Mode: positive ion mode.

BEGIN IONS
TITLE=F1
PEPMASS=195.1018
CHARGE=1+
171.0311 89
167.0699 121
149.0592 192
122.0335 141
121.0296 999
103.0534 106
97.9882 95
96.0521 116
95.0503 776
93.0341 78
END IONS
Ion formula C11H15O3+; adduct and structure open. Confidence 1.00. RT = 6.1 min.
Ranked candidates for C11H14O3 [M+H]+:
- Butyl paraben, CCCCOC(=O)c1ccc(O)cc1 (28%)
- something else (72%)
Fragment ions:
- 167.0699 C9H11O3+
- 149.0592 C9H9O2+
- 121.0296 C7H5O2+
- 103.0534 C8H7+
- 95.0503 C6H7O+
- 93.0341 C6H5O+

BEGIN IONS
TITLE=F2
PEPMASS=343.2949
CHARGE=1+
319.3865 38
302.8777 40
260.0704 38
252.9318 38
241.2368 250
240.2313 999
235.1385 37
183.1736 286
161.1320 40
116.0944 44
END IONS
Ion formula C19H39N2O3+; adduct and structure open. Likely class: Carboxylic acids and derivatives. Confidence 0.99. RT = 5.4 min.
Fragment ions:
- 240.2313 C15H30NO+
- 183.1736 C12H23O+

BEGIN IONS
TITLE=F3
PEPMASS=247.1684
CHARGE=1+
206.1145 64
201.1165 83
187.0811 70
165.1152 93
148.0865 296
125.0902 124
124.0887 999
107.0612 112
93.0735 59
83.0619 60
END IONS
Ion formula C16H23O2+; adduct and structure open. Confidence 0.92. RT = 9.7 min

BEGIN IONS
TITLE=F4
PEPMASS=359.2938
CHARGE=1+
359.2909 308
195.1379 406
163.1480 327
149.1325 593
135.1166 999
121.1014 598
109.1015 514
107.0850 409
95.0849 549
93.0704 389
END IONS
Ion formula C24H39O2+; adduct and structure open. Likely class: Steroids and steroid derivatives. Confidence 1.00. RT = 7.2 min.
Fragment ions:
- 359.2909 C24H39O2+ precursor
- 195.1379 C12H19O2+
- 163.1480 C12H19+
- 149.1325 C11H17+
- 135.1166 C10H15+
- 121.1014 C9H13+
- 109.1015 C8H13+
- 107.0850 C8H11+
- 95.0849 C7H11+
- 93.0704 C7H9+

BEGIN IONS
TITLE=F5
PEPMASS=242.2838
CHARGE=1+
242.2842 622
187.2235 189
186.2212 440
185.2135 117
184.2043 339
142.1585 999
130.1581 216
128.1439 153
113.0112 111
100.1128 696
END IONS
Ion formula C16H36N+; adduct and structure open. Likely class: Organonitrogen compounds. Confidence 1.00. RT = 5.1 min.
Fragment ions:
- 242.2842 C16H36N+ precursor
- 186.2212 C12H28N+
- 142.1585 C9H20N+
- 130.1581 C8H20N+
- 128.1439 C8H18N+
- 100.1128 C6H14N+

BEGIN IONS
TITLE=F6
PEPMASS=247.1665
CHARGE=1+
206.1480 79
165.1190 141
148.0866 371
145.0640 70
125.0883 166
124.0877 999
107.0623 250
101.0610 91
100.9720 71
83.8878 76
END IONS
Ion formula C12H19N6+; adduct and structure open. Confidence 0.92. RT = 8.6 min.
Fragment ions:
- 148.0866 C8H10N3+
- 124.0877 C6H10N3+

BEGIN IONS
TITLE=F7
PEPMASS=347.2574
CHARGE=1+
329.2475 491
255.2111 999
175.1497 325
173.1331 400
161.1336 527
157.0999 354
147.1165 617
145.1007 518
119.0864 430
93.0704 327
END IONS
Ion formula C22H35O3+; adduct and structure open. Likely class: Steroids and steroid derivatives. Confidence 1.00. RT = 5.1 min.
Ranked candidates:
- CC1C(=O)OC2CC3C4CCC5CC(O)CCC5(C)C4CCC3(C)C21 as [M+H]+ (13%)
- Dinordeoxycholic acid, CC(C(=O)O)C1CCC2C3CCC4CC(O)CCC4(C)C3CC(O)C12C as [M+H-H2O]+ (6%)
- Bis-nor-chenodeoxycholic-acid, CC(C(=O)O)C1CCC2C3C(O)CC4CC(O)CCC4(C)C3CCC12C as [M+H-H2O]+ (4%)
- something else (77%)
Fragment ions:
- 329.2475 C22H33O2+
- 255.2111 C19H27+
- 175.1497 C13H19+
- 173.1331 C13H17+
- 161.1336 C12H17+
- 157.0999 C12H13+
- 147.1165 C11H15+
- 145.1007 C11H13+
- 119.0864 C9H11+
- 93.0704 C7H9+

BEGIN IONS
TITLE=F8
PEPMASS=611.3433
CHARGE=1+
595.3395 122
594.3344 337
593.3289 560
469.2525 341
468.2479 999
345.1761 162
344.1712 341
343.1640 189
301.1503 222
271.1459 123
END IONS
Ion C33H47N4O7+, likely [M+H]+ of C33H46N4O7; structure open. Likely class: Tetrapyrroles and derivatives. Confidence 0.92. RT = 4.2 min.
Ranked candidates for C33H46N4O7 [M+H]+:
- CCC1C(C=C2NC(Cc3[nH]c(CC4NC(=O)C(C(C)O)=C4C)c(C)c3CCC(=O)O)=C(CCC(=O)O)C2C)NC(=O)C1C (6%)
- CC=C1C(O)NC(Cc2[nH]c(C=c3[nH]c(=C(O)C4NC(=O)C(C)C4CC)c(C)c3CCC(=O)O)c(CCC(=O)O)c2C)C1C (6%)
- something else (88%)
Fragment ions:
- 593.3289 C33H45N4O6+
- 468.2479 C26H34N3O5+
- 344.1712 C16H26NO7+
- 301.1503 C12H21N4O5+

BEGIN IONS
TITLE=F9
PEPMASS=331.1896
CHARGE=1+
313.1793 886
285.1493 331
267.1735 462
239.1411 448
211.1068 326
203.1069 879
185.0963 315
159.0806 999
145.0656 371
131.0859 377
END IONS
The ion is best explained as C20H27O4+. RT = 5.2 min.
Fragment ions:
- 313.1793 C20H25O3+
- 285.1493 C18H21O3+
- 267.1735 C19H23O+
- 239.1411 C17H19O+
- 203.1069 C13H15O2+
- 185.0963 C13H13O+
- 159.0806 C11H11O+
- 145.0656 C10H9O+
- 131.0859 C10H11+

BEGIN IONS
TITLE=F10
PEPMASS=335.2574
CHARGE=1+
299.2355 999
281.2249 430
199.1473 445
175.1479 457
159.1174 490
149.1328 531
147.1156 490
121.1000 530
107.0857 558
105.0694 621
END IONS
Formula C21H34O3, ion [M+H]+. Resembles 11-Keto-pregnanediol (CC(O)C1CCC2C3CCC4CC(O)CCC4(C)C3C(=O)CC12C) but not peak for peak; possibly an isomer. Compound class: Lipids and lipid-like molecules > Steroids and steroid derivatives. RT = 5.4 min.
Fragment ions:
- 299.2355 C21H31O+
- 281.2249 C21H29+
- 175.1479 C13H19+
- 159.1174 C12H15+
- 149.1328 C11H17+
- 147.1156 C11H15+
- 121.1000 C9H13+
- 107.0857 C8H11+
- 105.0694 C8H9+

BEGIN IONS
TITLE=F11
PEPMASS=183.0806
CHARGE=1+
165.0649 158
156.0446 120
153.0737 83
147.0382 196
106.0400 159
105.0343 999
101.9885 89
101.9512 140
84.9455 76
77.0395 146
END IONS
Ion C13H11O+, likely [M+H]+ of C13H10O; structure open. Confidence 0.94. RT = 5.9 min.
Ranked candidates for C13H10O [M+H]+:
- Benzophenone, O=C(c1ccccc1)c1ccccc1 (38%)
- Atractylodin, CC=CC#CC#CC=Cc1ccco1 (12%)
- Carlina oxide, C(#Cc1ccco1)Cc1ccccc1 (5%)
- something else (45%)
Fragment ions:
- 105.0343 C7H5O+
- 77.0395 C6H5+

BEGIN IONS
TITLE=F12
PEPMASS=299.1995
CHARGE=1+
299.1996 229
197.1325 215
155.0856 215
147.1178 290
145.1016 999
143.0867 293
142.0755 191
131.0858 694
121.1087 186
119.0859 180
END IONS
Ion formula C20H27O2+; adduct and structure open. Confidence 0.99. RT = 5.8 min.
Fragment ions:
- 299.1996 C20H27O2+ precursor
- 197.1325 C15H17+
- 155.0856 C12H11+
- 147.1178 C11H15+
- 145.1016 C11H13+
- 143.0867 C11H11+
- 131.0858 C10H11+
- 119.0859 C9H11+

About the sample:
Listed for the study as a whole: Homo sapiens, Rattus norvegicus
Instrument: maXis
Preparation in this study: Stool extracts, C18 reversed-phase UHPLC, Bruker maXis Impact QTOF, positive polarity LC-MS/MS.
Material: stool
Method: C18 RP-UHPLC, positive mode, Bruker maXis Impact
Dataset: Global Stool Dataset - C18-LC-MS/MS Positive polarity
